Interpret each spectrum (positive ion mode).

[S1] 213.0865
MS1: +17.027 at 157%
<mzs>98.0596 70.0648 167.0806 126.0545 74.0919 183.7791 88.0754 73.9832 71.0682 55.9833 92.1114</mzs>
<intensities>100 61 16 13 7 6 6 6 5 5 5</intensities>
<annotation>"C5H8NO+" "C4H8N+" "C8H11N2O2+ (loss of CH2O2)" "C6H8NO2+ (loss of C3H5NO2)" "" "" "C4H10NO+" "" "" "" ""</annotation>
Assignment: Ion C9H13N2O4+, likely [M+H]+ of C9H12N2O4; structure open. It comes off at 4.9 min. CE 35.

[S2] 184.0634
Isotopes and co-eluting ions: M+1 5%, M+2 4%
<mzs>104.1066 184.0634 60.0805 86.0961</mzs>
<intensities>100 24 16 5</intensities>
<annotation>"C5H14NO+ (loss of SO3)" "precursor" "C3H10N+" "C5H12N+ (loss of H2O4S)"</annotation>
Assignment: The ion is C5H14NO4S+. Class: Organic sulfuric acids and derivatives. It comes off at 5.0 min. CE 35.

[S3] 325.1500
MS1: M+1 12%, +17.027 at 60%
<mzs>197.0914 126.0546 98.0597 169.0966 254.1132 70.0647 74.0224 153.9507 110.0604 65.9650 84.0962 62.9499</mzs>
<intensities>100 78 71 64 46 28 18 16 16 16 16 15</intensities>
<annotation>"C9H13N2O3+" "C6H8NO2+" "C5H8NO+" "C8H13N2O2+" "C11H16N3O4+ (loss of C3H5NO)" "C4H8N+" "" "" "C6H8NO+" "" "" ""</annotation>
Assignment: The ion is C14H21N4O5+. It comes off at 5.2 min. CE 35.

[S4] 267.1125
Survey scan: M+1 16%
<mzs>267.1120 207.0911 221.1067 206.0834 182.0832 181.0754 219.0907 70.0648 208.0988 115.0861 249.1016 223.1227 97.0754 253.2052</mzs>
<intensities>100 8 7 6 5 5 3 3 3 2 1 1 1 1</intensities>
<annotation>"precursor" "C14H11N2+ (loss of C2H4O2)" "C15H13N2+ (loss of CH2O2)" "C14H10N2+•" "C12H10N2+•" "C12H9N2+ (loss of C4H6O2)" "C15H11N2+ (loss of CH4O2)" "C4H8N+" "C14H12N2+•" "" "C16H13N2O+ (loss of H2O)" "C15H15N2+ (loss of CO2)" "C5H9N2+" ""</annotation>
Assignment: Ion C16H15N2O2+, likely [M+H]+ of C16H14N2O2; structure open. It comes off at 5.2 min. CE 35.

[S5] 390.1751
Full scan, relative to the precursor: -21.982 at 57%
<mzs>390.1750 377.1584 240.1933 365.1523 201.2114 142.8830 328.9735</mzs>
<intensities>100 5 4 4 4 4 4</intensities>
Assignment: Unassigned. It comes off at 5.3 min. CE 35.

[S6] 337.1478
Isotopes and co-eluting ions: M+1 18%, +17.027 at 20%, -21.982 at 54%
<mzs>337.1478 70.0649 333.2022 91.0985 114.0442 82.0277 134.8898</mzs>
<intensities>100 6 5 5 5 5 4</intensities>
<annotation>"precursor" "C4H8N+" "" "" "" "C4H4NO+" ""</annotation>
Assignment: The ion is C13H22N4NaO5+. Another ion of the same compound would help confirm this. It comes off at 5.3 min. CE 35.

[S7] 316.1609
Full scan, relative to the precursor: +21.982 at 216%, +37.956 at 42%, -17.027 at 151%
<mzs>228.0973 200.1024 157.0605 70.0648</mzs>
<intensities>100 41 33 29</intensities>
<annotation>"C9H14N3O4+ (loss of C3H8N2O)" "C8H14N3O3+" "C6H9N2O3+" "C4H8N+"</annotation>
Assignment: The ion is C12H22N5O5+. It comes off at 5.5 min. CE 35.

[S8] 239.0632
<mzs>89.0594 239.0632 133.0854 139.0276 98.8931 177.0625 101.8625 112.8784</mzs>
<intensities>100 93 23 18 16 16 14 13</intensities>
<annotation>"C4H9O2+" "precursor" "" "" "" "C7H10N2NaO2+ (loss of CH2O3)" "" ""</annotation>
Assignment: The ion is C8H12N2NaO5+. Class: Carboxylic acids and derivatives. Another ion of the same compound would help confirm this. It comes off at 5.6 min. CE 35.

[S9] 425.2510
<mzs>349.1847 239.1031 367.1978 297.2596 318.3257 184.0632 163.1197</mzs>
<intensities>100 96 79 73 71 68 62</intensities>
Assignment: Unassigned. It comes off at 5.6 min. CE 35.

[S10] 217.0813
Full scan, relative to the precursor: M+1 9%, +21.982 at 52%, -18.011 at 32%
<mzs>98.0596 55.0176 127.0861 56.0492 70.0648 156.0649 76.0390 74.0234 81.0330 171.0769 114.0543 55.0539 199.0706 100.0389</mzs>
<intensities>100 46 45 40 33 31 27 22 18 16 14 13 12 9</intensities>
<annotation>"C5H8NO+" "C3H3O+" "C6H11N2O+ (loss of C2H2O4)" "C3H6N+" "C4H8N+" "C7H10NO3+ (loss of CH3NO2)" "C2H6NO2+" "C2H4NO2+" "C5H5O+" "" "C5H8NO2+" "C4H7+" "C8H11N2O4+ (loss of H2O)" "C4H6NO2+"</annotation>
Assignment: The ion is C8H13N2O5+. Class: Carboxylic acids and derivatives. It comes off at 5.6 min. CE 35.

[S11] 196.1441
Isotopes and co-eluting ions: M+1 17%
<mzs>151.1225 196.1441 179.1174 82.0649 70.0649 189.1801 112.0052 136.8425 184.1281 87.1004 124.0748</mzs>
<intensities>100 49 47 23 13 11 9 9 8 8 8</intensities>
<annotation>"C9H15N2+ (loss of CH3NO)" "precursor" "C10H15N2O+ (loss of NH3)" "C5H8N+" "C4H8N+" "" "" "" "" "" "C7H10NO+ (loss of C3H8N2)"</annotation>
Assignment: Ion C10H18N3O+, likely [M+H]+ of C10H17N3O; structure open. It comes off at 5.7 min. CE 35.
Possible structures for C10H17N3O [M+H]+ (probability): 0.12 1-(4-cyanobutyl)pyrrolidine-2-carboxamide, N#CCCCCN1CCCC1C(N)=O; 0.88 not listed

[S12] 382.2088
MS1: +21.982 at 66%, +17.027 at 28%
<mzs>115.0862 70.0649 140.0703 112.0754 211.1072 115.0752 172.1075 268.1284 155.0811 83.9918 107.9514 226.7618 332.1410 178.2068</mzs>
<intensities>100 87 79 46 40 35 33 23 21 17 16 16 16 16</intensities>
<annotation>"C5H11N2O+" "C4H8N+" "C7H10NO2+" "C6H10NO+" "C10H15N2O3+" "C6H11O2+" "C7H14N3O2+" "C12H18N3O4+" "C7H11N2O2+" "" "" "" "" ""</annotation>
Assignment: Ion C17H28N5O5+, likely [M+H]+ of C17H27N5O5; structure open. Class: Polypeptides. It comes off at 5.8 min. CE 35.
Possible structures for C17H27N5O5 [M+H]+ (probability): 0.19 CC(=O)N1CCCC1C(=O)NC(C)C(=O)NCC(=O)N1CCCC1C(N)=O (in silico); 0.81 not listed

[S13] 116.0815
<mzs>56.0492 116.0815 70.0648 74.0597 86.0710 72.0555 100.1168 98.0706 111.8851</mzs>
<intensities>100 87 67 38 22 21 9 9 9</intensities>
<annotation>"C3H6N+ (loss of CH4N2O)" "precursor" "" "C3H8NO+ (loss of CH2N2)" "C3H8N3+ (loss of CH2O)" "" "" "C4H8N3+ (loss of H2O)" ""</annotation>
Assignment: Ion C4H10N3O+, likely [M+H]+ of C4H9N3O; structure open. It comes off at 5.9 min. CE 35.

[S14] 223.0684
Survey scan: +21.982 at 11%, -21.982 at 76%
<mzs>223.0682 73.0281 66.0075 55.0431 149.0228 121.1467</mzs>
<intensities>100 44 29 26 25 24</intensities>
<annotation>"precursor" "C3H5O2+" "" "" "C8H5O3+ (loss of H7N2NaO)" ""</annotation>
Assignment: The ion is C8H12N2NaO4+. Another ion of the same compound would help confirm this. It comes off at 5.9 min. CE 35.

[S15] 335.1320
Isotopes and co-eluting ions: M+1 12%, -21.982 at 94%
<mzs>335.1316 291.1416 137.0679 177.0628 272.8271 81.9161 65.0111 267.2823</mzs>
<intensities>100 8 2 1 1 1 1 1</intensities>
<annotation>"precursor" "C12H20N4NaO3+ (loss of CO2)" "C5H10N2NaO+" "C7H10N2NaO2+" "" "" "" ""</annotation>
Assignment: Ion C13H20N4NaO5+, likely [M+Na]+ of C13H20N4O5; structure open. It comes off at 5.9 min. CE 35.

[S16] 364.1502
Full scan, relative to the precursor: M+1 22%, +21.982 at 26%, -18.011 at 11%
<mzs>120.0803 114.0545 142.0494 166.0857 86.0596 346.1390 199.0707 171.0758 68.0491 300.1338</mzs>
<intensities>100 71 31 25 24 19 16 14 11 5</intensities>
<annotation>"C8H10N+" "C5H8NO2+" "C6H8NO3+" "C9H12NO2+" "C4H8NO+" "C17H20N3O5+ (loss of H2O)" "C8H11N2O4+" "C7H11N2O3+" "C4H6N+" "C16H18N3O3+ (loss of CH2O2 + H2O)"</annotation>
Assignment: Ion C17H22N3O6+, likely [M+H]+ of C17H21N3O6; structure open. It comes off at 6.0 min. CE 35.
Possible structures for C17H21N3O6 [M+H]+ (probability): 0.19 O=CN1CC(O)CC1C(=O)NCC(=O)NC(Cc1ccccc1)C(=O)O (in silico); 0.81 not listed

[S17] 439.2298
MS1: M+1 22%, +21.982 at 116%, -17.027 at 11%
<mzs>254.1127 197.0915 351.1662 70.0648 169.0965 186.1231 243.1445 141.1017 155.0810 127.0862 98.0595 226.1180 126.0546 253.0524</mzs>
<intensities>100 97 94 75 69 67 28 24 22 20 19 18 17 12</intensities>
<annotation>"C11H16N3O4+" "C9H13N2O3+" "" "C4H8N+" "C8H13N2O2+" "C8H16N3O2+" "C10H19N4O3+" "C7H13N2O+" "C7H11N2O2+" "C6H11N2O+" "C5H8NO+" "C10H16N3O3+" "C6H8NO2+" ""</annotation>
Assignment: Ion C19H31N6O6+, likely [M+H]+ of C19H30N6O6; structure open. It comes off at 6.0 min. CE 35.
Possible structures for C19H30N6O6 [M+H]+ (probability): 0.22 CC(NC(=O)C1CCCN1C(=O)CNC(=O)C(C)NC(=O)C1CCCN1C=O)C(N)=O (in silico); 0.78 not listed

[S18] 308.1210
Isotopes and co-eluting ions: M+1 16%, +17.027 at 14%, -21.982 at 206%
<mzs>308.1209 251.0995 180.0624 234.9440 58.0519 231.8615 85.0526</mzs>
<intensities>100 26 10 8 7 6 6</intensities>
<annotation>"precursor" "C10H16N2NaO4+ (loss of C2H3NO)" "C7H11NNaO3+" "" "" "" ""</annotation>
Assignment: Ion C12H19N3NaO5+, likely [M+Na]+ of C12H19N3O5; structure open. Class: Carboxylic acids and derivatives. Another ion of the same compound would help confirm this. It comes off at 6.0 min. CE 35.

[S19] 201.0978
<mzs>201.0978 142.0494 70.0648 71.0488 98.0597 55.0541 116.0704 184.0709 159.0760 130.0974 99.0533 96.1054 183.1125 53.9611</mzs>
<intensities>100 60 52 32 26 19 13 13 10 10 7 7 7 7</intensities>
<annotation>"precursor" "C6H8NO3+ (loss of CH5N3)" "C4H8N+" "C4H7O+" "C5H8NO+" "C4H7+" "C5H10NO2+ (loss of C2H3N3O)" "C7H10N3O3+ (loss of NH3)" "C6H11N2O3+ (loss of CH2N2)" "C5H12N3O+ (loss of C2HNO2)" "" "" "" ""</annotation>
Assignment: The ion is C7H13N4O3+. It comes off at 6.2 min. CE 35.

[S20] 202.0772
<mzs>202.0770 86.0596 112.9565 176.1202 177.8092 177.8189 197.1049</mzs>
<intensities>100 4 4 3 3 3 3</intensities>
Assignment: No confident match or formula. It comes off at 6.2 min. CE 35.

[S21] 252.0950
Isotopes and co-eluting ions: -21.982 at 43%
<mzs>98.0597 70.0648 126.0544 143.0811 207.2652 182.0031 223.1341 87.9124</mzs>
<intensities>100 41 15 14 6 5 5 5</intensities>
<annotation>"C5H8NO+" "C4H8N+" "C6H8NO2+" "C6H11N2O2+" "" "" "" ""</annotation>
Assignment: The ion is C9H15N3NaO4+. Another ion of the same compound would help confirm this. It comes off at 6.2 min. CE 35.

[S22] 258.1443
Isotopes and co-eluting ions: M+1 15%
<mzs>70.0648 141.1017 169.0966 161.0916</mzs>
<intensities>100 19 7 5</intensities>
<annotation>"C4H8N+" "C7H13N2O+" "C8H13N2O2+ (loss of C3H7NO2)" "C6H13N2O3+ (loss of C5H7NO)"</annotation>
Assignment: Ion C11H20N3O4+, likely [M+H]+ of C11H19N3O4; structure open. Class: Carboxylic acids and derivatives. It comes off at 6.3 min. CE 35.
Possible structures for C11H19N3O4 [M+H]+ (probability): 0.46 Pro-Ala-Ala, CC(NC(=O)C(C)NC(=O)C1CCCN1)C(=O)O; 0.54 not listed

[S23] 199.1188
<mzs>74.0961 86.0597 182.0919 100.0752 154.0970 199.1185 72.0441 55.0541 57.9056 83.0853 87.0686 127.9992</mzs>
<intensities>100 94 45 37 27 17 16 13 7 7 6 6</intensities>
<annotation>"C4H12N+" "C4H8NO+" "C8H12N3O2+ (loss of NH3)" "C5H10NO+ (loss of C3H5N3O)" "C7H12N3O+ (loss of CH3NO)" "precursor" "C3H6NO+" "C4H7+" "" "C6H11+" "" ""</annotation>
Assignment: The ion is C8H15N4O2+. It comes off at 6.5 min. CE 35.

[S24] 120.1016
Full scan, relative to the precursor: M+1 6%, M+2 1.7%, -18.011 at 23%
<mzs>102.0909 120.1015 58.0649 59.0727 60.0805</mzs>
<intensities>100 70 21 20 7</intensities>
<annotation>"C5H12NO+ (loss of H2O)" "precursor" "C3H8N+ (loss of C2H6O2)" "" "C3H10N+ (loss of C2H4O2)"</annotation>
Assignment: The ion is C5H14NO2+. Class: Organonitrogen compounds. It comes off at 6.7 min. CE 35.
Possible structures for C5H13NO2 [M+H]+ (probability): 0.47 1-hydroxy-2-(trimethylazaniumyl)ethanolate, C[N+](C)(C)CC([O-])O; 0.53 not listed

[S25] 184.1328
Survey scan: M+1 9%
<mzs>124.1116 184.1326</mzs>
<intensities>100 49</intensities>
<annotation>"C8H14N+ (loss of C2H4O2)" "precursor"</annotation>
Assignment: The ion is C10H18NO2+. It comes off at 6.7 min. CE 35.

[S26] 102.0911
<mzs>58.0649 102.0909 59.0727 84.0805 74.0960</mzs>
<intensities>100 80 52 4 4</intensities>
<annotation>"C3H8N+ (loss of C2H4O)" "precursor" "" "C5H10N+ (loss of H2O)" "C4H12N+ (loss of CO)"</annotation>
Assignment: The ion is C5H12NO+. Class: Organonitrogen compounds. It comes off at 6.7 min. CE 35.

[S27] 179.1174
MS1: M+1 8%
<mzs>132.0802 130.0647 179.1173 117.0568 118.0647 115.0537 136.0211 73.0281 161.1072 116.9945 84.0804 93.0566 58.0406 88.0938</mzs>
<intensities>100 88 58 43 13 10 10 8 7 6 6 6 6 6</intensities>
<annotation>"C9H10N+ (loss of CH5NO)" "C9H8N+ (loss of CH7NO)" "precursor" "C8H7N+•" "C8H8N+ (loss of C2H7NO)" "C9H7+ (loss of CH8N2O)" "" "" "C10H13N2+ (loss of H2O)" "" "C5H10N+ (loss of C5H5NO)" "" "" ""</annotation>
Assignment: The ion is C10H15N2O+. Class: Pyridines and derivatives. It comes off at 6.8 min. CE 35.

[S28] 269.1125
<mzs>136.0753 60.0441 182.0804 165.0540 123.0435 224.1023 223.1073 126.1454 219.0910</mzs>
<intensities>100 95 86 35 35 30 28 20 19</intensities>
<annotation>"C8H10NO+" "C2H6NO+" "C9H12NO3+ (loss of C3H5NO2)" "C9H9O3+" "C7H7O2+" "" "C11H15N2O3+ (loss of CH2O2)" "" ""</annotation>
Assignment: C12H16N2O5, [M+H]+: Ser-Tyr or an isomer (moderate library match). NC(CO)C(=O)NC(Cc1ccc(O)cc1)C(=O)O. Belongs to Organic acids and derivatives > Carboxylic acids and derivatives. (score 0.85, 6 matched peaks). It comes off at 6.8 min. CE 35.

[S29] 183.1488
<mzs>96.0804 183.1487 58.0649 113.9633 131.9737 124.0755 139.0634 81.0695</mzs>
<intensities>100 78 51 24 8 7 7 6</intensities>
<annotation>"C6H10N+ (loss of C4H9NO)" "precursor" "C3H8N+" "" "" "C7H10NO+ (loss of C3H9N)" "" "C6H9+"</annotation>
Assignment: The ion is C10H19N2O+. It comes off at 6.9 min. CE 35.

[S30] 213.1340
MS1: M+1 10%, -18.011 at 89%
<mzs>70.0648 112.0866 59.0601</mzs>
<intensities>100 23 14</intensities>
<annotation>"C4H8N+" "C5H10N3+" "C2H7N2+"</annotation>
Assignment: The ion is C9H17N4O2+. It comes off at 6.9 min. CE 35.

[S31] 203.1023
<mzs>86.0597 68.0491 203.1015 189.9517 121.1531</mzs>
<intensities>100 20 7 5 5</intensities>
<annotation>"C4H8NO+" "C4H6N+" "precursor" "" ""</annotation>
Assignment: The ion is C8H15N2O4+. Class: Carboxylic acids and derivatives. It comes off at 7.0 min. CE 35.
Possible structures for C8H14N2O4 [M+H]+ (probability): 0.30 Hydroxyprolyl-Alanine, CC(NC(=O)C1CC(O)CN1)C(=O)O; 0.09 H-Ala-Hyp-OH, CC(N)C(=O)N1CC(O)CC1C(=O)O; 0.61 not listed

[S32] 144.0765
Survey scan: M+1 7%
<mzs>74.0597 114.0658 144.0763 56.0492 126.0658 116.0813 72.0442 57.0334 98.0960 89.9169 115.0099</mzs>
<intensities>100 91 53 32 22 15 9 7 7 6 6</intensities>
<annotation>"C3H8NO+ (loss of C2H2N2O)" "C4H8N3O+ (loss of CH2O)" "precursor" "C3H6N+ (loss of C2H4N2O2)" "C5H8N3O+ (loss of H2O)" "C4H10N3O+ (loss of CO)" "C3H6NO+ (loss of C2H4N2O)" "C3H5O+ (loss of C2H5N3O)" "" "" ""</annotation>
Assignment: Ion C5H10N3O2+, likely [M+H]+ of C5H9N3O2; structure open. It comes off at 7.0 min. CE 35.

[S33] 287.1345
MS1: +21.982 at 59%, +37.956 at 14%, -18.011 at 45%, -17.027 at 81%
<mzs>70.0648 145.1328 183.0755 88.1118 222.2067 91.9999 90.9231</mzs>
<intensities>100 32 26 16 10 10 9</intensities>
<annotation>"C4H8N+" "C7H17N2O+" "C8H11N2O3+" "C5H14N+" "" "" ""</annotation>
Assignment: The ion is C11H19N4O5+. Another ion of the same compound would help confirm this. It comes off at 7.2 min. CE 35.

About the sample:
Species: Homo sapiens
Acquired on: Obitrap ID-X Tribrid
Run details: material: tibial bone; method: HILIC, positive ESI, metabolomics; decomposition stage: Skeletonised; clinical group: deceased body donor; time: 790 days post-mortem
Dataset: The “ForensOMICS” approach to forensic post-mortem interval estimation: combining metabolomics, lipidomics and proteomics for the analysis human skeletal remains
